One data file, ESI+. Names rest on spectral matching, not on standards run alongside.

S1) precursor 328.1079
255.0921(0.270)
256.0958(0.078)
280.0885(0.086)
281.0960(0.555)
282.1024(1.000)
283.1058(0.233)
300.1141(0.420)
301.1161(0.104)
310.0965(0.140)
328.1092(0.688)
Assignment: C20H14N3O2+; most likely C20H13N3O2 as [M+H]+. No structure assigned. Eluted at 11.0 min.
Chance of each structure for C20H13N3O2 [M+H]+: 0.45 1-(1H-indol-3-yl)-9H-pyrido[3,4-b]indole-3-carboxylic acid, O=C(O)c1cc2c([nH]c3ccccc32)c(-c2c[nH]c3ccccc23)n1 | 0.07 Bisindolylmaleimide, O=C1N=C(O)C(c2c[nH]c3ccccc23)=C1c1c[nH]c2ccccc12 | 0.05 5,8-diphenylpyrido[3,4-d]pyridazine-7-carboxylic acid, O=C(O)c1nc(-c2ccccc2)c2cnncc2c1-c1ccccc1 | 0.03 O=C1NC(O)c2c1c1c3ccccc3[nH]c1c1[nH]c3ccccc3c21 | 0.40 not listed
Peak formulas, by exact mass: m/z 328.1092 C20H14N3O2+ (precursor) | m/z 310.0965 C20H12N3O+ (loss of H2O) | m/z 300.1141 C19H14N3O+ (loss of CO) | m/z 282.1024 C19H12N3+ (loss of CH2O2) | m/z 280.0885 C19H10N3+ (loss of CH4O2) | m/z 255.0921 C18H11N2+ (loss of C2H3NO2)

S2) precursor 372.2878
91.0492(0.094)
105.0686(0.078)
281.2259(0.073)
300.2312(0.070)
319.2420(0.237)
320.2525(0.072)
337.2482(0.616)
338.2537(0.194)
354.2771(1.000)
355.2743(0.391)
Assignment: Composition C24H38NO2+; not identified further. Eluted at 14.5 min.
Chance of each structure: 0.23 CC(CCC(N)=O)C1CCC2C3C(O)CC4CC(O)CCC4(C)C3CC(O)C12C as [M+H-2H2O]+ | 0.20 CC(CCC(N)=O)C1CCC2=C3CCC4CC(O)CCC4(C)C3CC(O)C21C as [M+H-H2O]+ | 0.07 CC(CCC(N)=O)C1CCC2C3C(=O)CC4CC(O)CCC4(C)C3CCC12C as [M+H-H2O]+ | 0.50 not listed
Peak formulas, by exact mass: m/z 354.2771 C24H36NO+ (loss of H2O) | m/z 337.2482 C24H33O+ (loss of H2O + NH3) | m/z 319.2420 C24H31+ (loss of 2 H2O + NH3) | m/z 300.2312 C20H30NO+ (loss of C4H8O) | m/z 281.2259 C21H29+ (loss of C3H9NO2) | m/z 105.0686 C8H9+

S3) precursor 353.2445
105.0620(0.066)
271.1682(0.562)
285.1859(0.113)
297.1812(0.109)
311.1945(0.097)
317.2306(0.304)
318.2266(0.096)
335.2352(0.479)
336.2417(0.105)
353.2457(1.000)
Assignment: Composition C24H33O2+; not identified further. May be an in-source fragment. Eluted at 15.1 min.
Peak formulas, by exact mass: m/z 353.2457 C24H33O2+ (precursor) | m/z 335.2352 C24H31O+ (loss of H2O) | m/z 297.1812 C20H25O2+ (loss of C4H8) | m/z 285.1859 C19H25O2+ (loss of C5H8) | m/z 271.1682 C18H23O2+ (loss of C6H10)

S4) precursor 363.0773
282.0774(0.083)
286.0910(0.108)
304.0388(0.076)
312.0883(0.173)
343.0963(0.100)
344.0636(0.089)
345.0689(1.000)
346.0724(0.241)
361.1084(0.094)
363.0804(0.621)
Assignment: C17H16FN2O4S+ fits the precursor and fragments; [M+H]+ of C17H15FN2O4S. Structure not assigned. Eluted at 15.2 min.
Peak formulas, by exact mass: m/z 363.0804 C17H16FN2O4S+ (precursor) | m/z 345.0689 C17H14FN2O3S+ (loss of H2O) | m/z 304.0388 C15H11FNO3S+ (loss of C2H5NO) | m/z 286.0910 C16H16NO2S+ (loss of CFNO2)

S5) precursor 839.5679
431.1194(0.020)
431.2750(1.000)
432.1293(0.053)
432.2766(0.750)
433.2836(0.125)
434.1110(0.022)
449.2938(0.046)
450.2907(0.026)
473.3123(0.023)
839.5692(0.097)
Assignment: Composition C48H80NaO10+; not identified further. Eluted at 16.7 min.

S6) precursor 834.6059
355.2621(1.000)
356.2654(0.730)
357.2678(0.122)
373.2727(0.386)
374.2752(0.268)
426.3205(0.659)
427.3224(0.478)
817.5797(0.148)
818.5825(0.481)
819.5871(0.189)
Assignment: Composition C48H84NO10+; not identified further. Likely class: Steroids and steroid derivatives. Eluted at 16.5 min.
Peak formulas, by exact mass: m/z 818.5825 C47H80NO10+ (loss of CH4) | m/z 817.5797 C48H81O10+ (loss of NH3) | m/z 426.3205 C24H44NO5+ | m/z 373.2727 C24H37O3+ | m/z 355.2621 C24H35O2+

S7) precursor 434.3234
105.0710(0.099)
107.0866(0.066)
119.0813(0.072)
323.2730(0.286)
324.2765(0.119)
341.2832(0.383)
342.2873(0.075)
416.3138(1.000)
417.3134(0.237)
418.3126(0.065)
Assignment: C26H43NO4, [M+H]+: Glycolithocholic acid or an isomer (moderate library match). CC(CCC(=O)NCC(=O)O)C1CCC2C3CCC4CC(O)CCC4(C)C3CCC12C. Eluted at 20.7 min.
Peak formulas, by exact mass: m/z 416.3138 C26H42NO3+ (loss of H2O) | m/z 341.2832 C24H37O+ (loss of C2H7NO3) | m/z 323.2730 C24H35+

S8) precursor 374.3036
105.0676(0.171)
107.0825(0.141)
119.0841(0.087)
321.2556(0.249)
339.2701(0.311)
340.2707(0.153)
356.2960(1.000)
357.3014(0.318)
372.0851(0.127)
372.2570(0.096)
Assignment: Composition C24H40NO2+; not identified further. Likely class: Steroids and steroid derivatives. Eluted at 17.7 min.
Chance of each structure: 0.47 CC(CCC(N)=O)C1CCC2C3CC=C4CC(O)CCC4(C)C3CCC12C as [M+H]+ | 0.12 CC(CCC(N)=O)C1CCC2C3CCC4CC(O)CCC4(C)C3CC(O)C12C as [M+H-H2O]+ | 0.41 not listed
Peak formulas, by exact mass: m/z 356.2960 C24H38NO+ (loss of H2O) | m/z 339.2701 C24H35O+ (loss of H2O + NH3) | m/z 321.2556 C24H33+ (loss of 2 H2O + NH3) | m/z 119.0841 C9H11+ | m/z 105.0676 C8H9+

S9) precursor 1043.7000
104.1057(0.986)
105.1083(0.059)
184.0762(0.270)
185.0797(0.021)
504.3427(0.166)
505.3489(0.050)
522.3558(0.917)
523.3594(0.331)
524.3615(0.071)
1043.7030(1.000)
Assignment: Composition C52H105N2O14P2+; not identified further. Eluted at 23.1 min.
Peak formulas, by exact mass: m/z 1043.7030 C52H105N2O14P2+ (precursor) | m/z 184.0762 C12H10NO+ | m/z 104.1057 C5H14NO+

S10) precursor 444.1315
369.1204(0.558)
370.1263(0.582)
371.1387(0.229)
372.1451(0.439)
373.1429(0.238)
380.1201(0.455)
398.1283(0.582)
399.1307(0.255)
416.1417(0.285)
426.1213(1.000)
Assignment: Ion C18H16F2N9O3+; neutral C18H15F2N9O3, RDBE 15; structure open. Eluted at 18.8 min.
Peak formulas, by exact mass: m/z 426.1213 C18H14F2N9O2+ (loss of H2O) | m/z 416.1417 C17H16F2N9O2+ (loss of CO) | m/z 398.1283 C17H14F2N9O+ (loss of CH2O2) | m/z 372.1451 C16H16F2N9+ (loss of C2O3) | m/z 371.1387 C16H16FN8O2+ (loss of C2FNO)

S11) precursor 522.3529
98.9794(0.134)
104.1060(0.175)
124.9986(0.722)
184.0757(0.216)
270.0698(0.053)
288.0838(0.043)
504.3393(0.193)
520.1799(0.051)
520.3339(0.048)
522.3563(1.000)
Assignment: Composition C26H53NO7P+; not identified further. Eluted at 22.5 min.
Peak formulas, by exact mass: m/z 522.3563 C26H53NO7P+ (precursor) | m/z 504.3393 C26H51NO6P+ (loss of H2O) | m/z 270.0698 C8H17NO7P+ | m/z 184.0757 C12H10NO+ | m/z 124.9986 C2H6O4P+ | m/z 104.1060 C5H14NO+

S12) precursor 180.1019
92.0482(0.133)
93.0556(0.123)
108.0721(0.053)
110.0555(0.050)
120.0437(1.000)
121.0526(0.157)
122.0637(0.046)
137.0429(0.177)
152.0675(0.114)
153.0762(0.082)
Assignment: C10H14NO2+; most likely C10H13NO2 as [M+H]+. No structure assigned. Eluted at 16.0 min.
Peak formulas, by exact mass: m/z 120.0437 C7H6NO+ (loss of C3H8O) | m/z 92.0482 C6H6N+ (loss of C4H8O2)

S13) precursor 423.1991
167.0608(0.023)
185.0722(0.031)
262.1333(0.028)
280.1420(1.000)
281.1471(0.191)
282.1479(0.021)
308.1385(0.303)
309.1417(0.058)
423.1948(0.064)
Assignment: C23H27N4O4+; most likely C23H26N4O4 as [M+H]+. No structure assigned. Eluted at 19.0 min.
Chance of each structure for C23H26N4O4 [M+H]+: 0.18 CCC(C)C(NC(=O)c1cc2c(cn1)[nH]c1ccccc12)C(=O)N1CCCC1C(=O)O | 0.15 CC(C)CC(NC(=O)c1cc2c(cn1)[nH]c1ccccc12)C(=O)N1CCCC1C(=O)O | 0.67 not listed
Peak formulas, by exact mass: m/z 308.1385 C18H18N3O2+ | m/z 280.1420 C17H18N3O+

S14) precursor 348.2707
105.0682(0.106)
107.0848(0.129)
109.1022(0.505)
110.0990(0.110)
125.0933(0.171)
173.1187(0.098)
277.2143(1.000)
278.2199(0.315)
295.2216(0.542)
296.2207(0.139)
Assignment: C18H38NO5+; most likely C18H34O5 as [M+NH4]+. No structure assigned. Eluted at 14.2 min.
Peak formulas, by exact mass: m/z 296.2207 C17H30NO3+ (loss of CH8O2) | m/z 277.2143 C18H29O2+ (loss of H9NO3) | m/z 109.1022 C8H13+ | m/z 107.0848 C8H11+ | m/z 105.0682 C8H9+

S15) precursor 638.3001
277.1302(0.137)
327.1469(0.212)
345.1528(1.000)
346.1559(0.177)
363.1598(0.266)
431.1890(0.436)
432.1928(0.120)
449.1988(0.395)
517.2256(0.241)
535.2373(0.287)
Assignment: Composition C28H48NO15+; not identified further. Eluted at 16.9 min.
Peak formulas, by exact mass: m/z 535.2373 C24H39O13+ | m/z 517.2256 C24H37O12+ | m/z 449.1988 C20H33O11+ | m/z 431.1890 C20H31O10+ | m/z 363.1598 C16H27O9+ | m/z 345.1528 C16H25O8+

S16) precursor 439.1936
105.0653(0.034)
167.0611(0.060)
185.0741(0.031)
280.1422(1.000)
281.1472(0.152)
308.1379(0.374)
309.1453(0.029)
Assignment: C23H27N4O5+; most likely C23H26N4O5 as [M+H]+. No structure assigned. Eluted at 16.3 min.
Peak formulas, by exact mass: m/z 308.1379 C18H18N3O2+ | m/z 280.1422 C17H18N3O+ | m/z 167.0611 C11H7N2+

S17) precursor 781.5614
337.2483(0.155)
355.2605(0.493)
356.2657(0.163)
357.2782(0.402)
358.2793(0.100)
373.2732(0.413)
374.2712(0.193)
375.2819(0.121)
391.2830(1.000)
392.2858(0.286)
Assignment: Composition C48H77O8+; not identified further. Likely class: Steroids and steroid derivatives. Eluted at 18.3 min.
Peak formulas, by exact mass: m/z 391.2830 C24H39O4+ | m/z 373.2732 C24H37O3+ | m/z 357.2782 C24H37O2+ | m/z 355.2605 C24H35O2+ | m/z 337.2483 C24H33O+

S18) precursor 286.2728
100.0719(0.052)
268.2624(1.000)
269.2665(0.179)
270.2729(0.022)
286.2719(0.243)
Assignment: C17H36NO2+; most likely C17H35NO2 as [M+H]+. No structure assigned. Eluted at 16.8 min.
Peak formulas, by exact mass: m/z 286.2719 C17H36NO2+ (precursor) | m/z 268.2624 C17H34NO+ (loss of H2O)

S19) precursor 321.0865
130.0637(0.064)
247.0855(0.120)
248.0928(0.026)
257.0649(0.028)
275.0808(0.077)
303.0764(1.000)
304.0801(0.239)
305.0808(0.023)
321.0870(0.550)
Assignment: C18H13N2O4+; most likely C18H12N2O4 as [M+H]+. No structure assigned. Eluted at 14.1 min.
Peak formulas, by exact mass: m/z 321.0870 C18H13N2O4+ (precursor) | m/z 303.0764 C18H11N2O3+ (loss of H2O) | m/z 275.0808 C17H11N2O2+ (loss of CH2O2) | m/z 247.0855 C16H11N2O+ (loss of C2H2O3) | m/z 130.0637 C9H8N+

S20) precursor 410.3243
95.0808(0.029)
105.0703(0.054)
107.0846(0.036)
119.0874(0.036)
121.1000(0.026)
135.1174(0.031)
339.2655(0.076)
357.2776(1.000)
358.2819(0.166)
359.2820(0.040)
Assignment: Tentative: Deoxycholic acid (C24H40O4, [M+NH4]+), C1CC(C(C)CCC(=O)O)C2(C)C(O)CC3C(CCC4CC(O)CCC43C)C12, or a close isomer. Could also be ChenoDeoxyCholic acid (CC(CCC(=O)O)C1CCC2C3C(O)CC4CC(O)CCC4(C)C3CCC12C). Eluted at 20.4 min.
Peak formulas, by exact mass: m/z 357.2776 C24H37O2+ (loss of 2 H2O + NH3) | m/z 339.2655 C24H35O+ (loss of H9NO3) | m/z 135.1174 C10H15+ | m/z 121.1000 C9H13+ | m/z 107.0846 C8H11+ | m/z 105.0703 C8H9+

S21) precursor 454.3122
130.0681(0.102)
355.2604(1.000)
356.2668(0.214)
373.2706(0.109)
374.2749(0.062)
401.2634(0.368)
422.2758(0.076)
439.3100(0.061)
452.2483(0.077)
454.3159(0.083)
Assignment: C25H44NO6+; most likely C25H40O6 as [M+NH4]+. No structure assigned. Likely class: Steroids and steroid derivatives. Eluted at 19.6 min.
Chance of each structure for C25H40O6 [M+NH4]+: 0.08 CC(CCC(=O)O)C1CCC2C3C(O)CC4CC(OC=O)CCC4(C)C3CC(O)C12C (in silico) | 0.06 CC(CC(C(=O)O)C(=O)O)C1CCC2C3CCC4CC(O)CCC4(C)C3CC(O)C12C | 0.86 not listed
Peak formulas, by exact mass: m/z 454.3159 C25H44NO6+ (precursor) | m/z 401.2634 C25H37O4+ (loss of 2 H2O + NH3) | m/z 373.2706 C24H37O3+ (loss of CH7NO3) | m/z 355.2604 C24H35O2+ (loss of CH9NO4)

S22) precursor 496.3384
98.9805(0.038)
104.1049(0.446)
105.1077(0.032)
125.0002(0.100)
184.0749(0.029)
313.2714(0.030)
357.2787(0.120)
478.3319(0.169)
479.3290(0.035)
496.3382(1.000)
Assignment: Composition C24H51NO7P+; not identified further. Likely class: Glycerophospholipids. Eluted at 22.4 min.
Peak formulas, by exact mass: m/z 496.3382 C24H51NO7P+ (precursor) | m/z 478.3319 C24H49NO6P+ (loss of H2O) | m/z 313.2714 C19H37O3+ | m/z 184.0749 C12H10NO+ | m/z 125.0002 C2H6O4P+ | m/z 104.1049 C5H14NO+

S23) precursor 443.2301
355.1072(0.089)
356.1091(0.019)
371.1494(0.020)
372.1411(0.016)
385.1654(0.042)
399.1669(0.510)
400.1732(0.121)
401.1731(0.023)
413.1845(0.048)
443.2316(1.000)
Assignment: Tentative: Rhodamine B (C28H31N2O3, [M]+), CCN(CC)c1ccc2c(-c3ccccc3C(=O)O)c3ccc(=[N+](CC)CC)cc-3oc2c1, or a close isomer. Eluted at 16.2 min.
Peak formulas, by exact mass: m/z 443.2316 C28H31N2O3+ (precursor) | m/z 413.1845 C26H25N2O3+ (loss of C2H6) | m/z 399.1669 C25H23N2O3+ (loss of C3H8)

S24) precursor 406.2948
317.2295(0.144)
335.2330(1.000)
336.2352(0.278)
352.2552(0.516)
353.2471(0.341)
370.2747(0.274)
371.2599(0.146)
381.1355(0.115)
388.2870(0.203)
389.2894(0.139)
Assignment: Ion formula probably C24H40NO4+. Eluted at 13.1 min.
Peak formulas, by exact mass: m/z 388.2870 C24H38NO3+ (loss of H2O) | m/z 371.2599 C24H35O3+ (loss of H2O + NH3) | m/z 370.2747 C24H36NO2+ (loss of 2 H2O) | m/z 353.2471 C24H33O2+ (loss of 2 H2O + NH3) | m/z 335.2330 C24H31O+ (loss of H9NO3)

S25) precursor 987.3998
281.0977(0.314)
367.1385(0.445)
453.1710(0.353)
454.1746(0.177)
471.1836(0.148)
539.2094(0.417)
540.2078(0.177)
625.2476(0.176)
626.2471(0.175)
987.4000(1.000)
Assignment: C44H68NaO23+; most likely C44H68O23 as [M+Na]+. No structure assigned. Eluted at 21.0 min.
Chance of each structure for C44H68O23 [M+Na]+: 0.20 CC(O)CC(=O)OC(C)CC(=O)OC(C)CC(=O)OC(C)CC(=O)OC(C)CC(=O)OC(C)CC(=O)OC(C)CC(=O)OC(C)CC(=O)OC(C)CC(=O)OC(C)CC(=O)OC(C)CC(=O)O (in silico) | 0.80 not listed

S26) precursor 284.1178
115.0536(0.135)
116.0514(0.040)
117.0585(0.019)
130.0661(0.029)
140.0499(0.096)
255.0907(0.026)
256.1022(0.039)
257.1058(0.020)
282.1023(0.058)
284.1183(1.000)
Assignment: C19H14N3+ fits the precursor and fragments; [M+H]+ of C19H13N3. Structure not assigned. Eluted at 11.0 min.
Peak formulas, by exact mass: m/z 284.1183 C19H14N3+ (precursor) | m/z 257.1058 C18H13N2+ (loss of HCN) | m/z 255.0907 C18H11N2+ (loss of CH3N) | m/z 140.0499 C10H6N+ | m/z 130.0661 C9H8N+ | m/z 115.0536 C9H7+

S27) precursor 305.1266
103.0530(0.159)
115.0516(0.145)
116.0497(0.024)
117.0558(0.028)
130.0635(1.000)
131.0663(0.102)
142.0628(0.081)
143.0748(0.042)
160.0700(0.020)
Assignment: C19H17N2O2+; most likely C19H16N2O2 as [M+H]+. No structure assigned. Eluted at 16.1 min.
Chance of each structure for C19H16N2O2 [M+H]+: 0.17 O=C(Cc1c[nH]c2ccccc12)OCc1c[nH]c2ccccc12 (in silico) | 0.11 2-(Indol-3-ylmethyl)indol-3-ylacetic acid, O=C(O)Cc1c(Cc2c[nH]c3ccccc23)[nH]c2ccccc12 | 0.72 not listed
Peak formulas, by exact mass: m/z 142.0628 C10H8N+ | m/z 130.0635 C9H8N+ | m/z 103.0530 C8H7+

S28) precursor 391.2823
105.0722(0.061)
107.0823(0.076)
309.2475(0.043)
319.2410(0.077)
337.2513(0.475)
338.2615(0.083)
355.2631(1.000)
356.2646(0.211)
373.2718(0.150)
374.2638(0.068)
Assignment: Composition C24H39O4+; not identified further. May be an in-source fragment. Eluted at 18.3 min.
Peak formulas, by exact mass: m/z 373.2718 C24H37O3+ (loss of H2O) | m/z 355.2631 C24H35O2+ (loss of 2 H2O) | m/z 337.2513 C24H33O+ (loss of 3 H2O) | m/z 319.2410 C24H31+ (loss of H8O4)

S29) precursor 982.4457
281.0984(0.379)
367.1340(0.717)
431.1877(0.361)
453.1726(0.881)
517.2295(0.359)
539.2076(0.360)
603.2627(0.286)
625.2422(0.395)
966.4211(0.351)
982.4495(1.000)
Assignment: Composition C44H72NO23+; not identified further. Likely class: Carboxylic acids and derivatives. This ion alone may not settle the call. Eluted at 21.0 min.
Peak formulas, by exact mass: m/z 982.4495 C44H72NO23+ (precursor) | m/z 966.4211 C43H68NO23+ (loss of CH4) | m/z 625.2422 C30H41O14+ | m/z 603.2627 C28H43O14+ | m/z 281.0984 C14H17O6+

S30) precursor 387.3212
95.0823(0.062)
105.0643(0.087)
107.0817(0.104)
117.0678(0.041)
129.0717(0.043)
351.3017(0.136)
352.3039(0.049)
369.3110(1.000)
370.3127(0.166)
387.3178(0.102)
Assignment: Ion formula probably C21H43N2O4+. Eluted at 20.2 min.
Peak formulas, by exact mass: m/z 387.3178 C21H43N2O4+ (precursor) | m/z 369.3110 C21H41N2O3+ (loss of H2O) | m/z 351.3017 C21H39N2O2+ (loss of 2 H2O) | m/z 117.0678 C9H9+ | m/z 107.0817 C3H11N2O2+ | m/z 105.0643 C3H9N2O2+

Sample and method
Sample origin: Bacteria (unidentified marine isolate)
Acquired on: micrOTOF-Q II
Preparation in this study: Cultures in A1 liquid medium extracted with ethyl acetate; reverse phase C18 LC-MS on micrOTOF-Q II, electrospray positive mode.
Sample: method: C18 reverse phase, ESI positive, micrOTOF-Q II; medium: A1 liquid medium; insecticidal activity class: C; material: bacterial culture extract; extract: ethyl acetate
Data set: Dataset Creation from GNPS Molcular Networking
